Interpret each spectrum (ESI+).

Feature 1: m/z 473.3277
data = [(135.1173,27,"C10H15+"),(149.0965,100,"C10H13O+"),(161.1329,20,"C12H17+"),(173.1331,29,"C13H17+"),(175.1487,22,"C13H19+"),(185.1332,27,"C14H17+"),(187.1488,38,"C14H19+"),(191.1437,21,"C13H19O+"),(199.1488,20,"C15H19+"),(233.1542,23,"C15H21O2+")]
Assignment: Level 3: related to the [M+H]+ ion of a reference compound, C=C(C)C1CCC2(C(=O)O)CCC3(C)C(CCC4C5(C)CCC(=O)C(C)(C)C5C(O)CC43C)C12, with +O -CH2 (+1.9793 Da). Ion C29H45O5+, neutral C29H44O5. Treat the relationship as a lead only. Observed at 16.2 min.

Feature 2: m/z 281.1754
data = [(69.0708,14,"C5H9+"),(81.0707,30,"C6H9+"),(83.0864,19,"C6H11+"),(95.0863,35,"C7H11+"),(109.1019,28,"C8H13+"),(121.1017,19,"C9H13+"),(123.0810,100,"C8H11O+"),(123.1172,15,"C9H15+"),(263.1653,29,"C16H23O3+"),(281.1758,43,"C16H25O4+ (precursor)")]
Assignment: The ion is C16H25O4+. Estimated probability 1.00. Observed at 16.3 min.

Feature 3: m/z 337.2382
data = [(69.0708,62,"C5H9+"),(81.0707,63,"C6H9+"),(95.0864,85,"C7H11+"),(107.0861,71,"C8H11+"),(109.1019,63,"C8H13+"),(121.1018,54,"C9H13+"),(151.0759,53,"C9H11O2+"),(163.0757,100,"C10H11O2+"),(301.1820,55),(319.1923,55)]
Assignment: Likely formula C20H32O4 ([M+H]+, ion C20H33O4+). Estimated probability 0.87. Observed at 16.3 min.

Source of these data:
Organism: Mus musculus
MS platform: Q-Exactive
Study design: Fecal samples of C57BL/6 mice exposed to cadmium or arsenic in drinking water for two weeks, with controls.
Medium: drinking water
Method: nanoLC Q-Exactive positive DDA
Material: feces
Time: 2 weeks exposure
Strain: C57BL/6
Data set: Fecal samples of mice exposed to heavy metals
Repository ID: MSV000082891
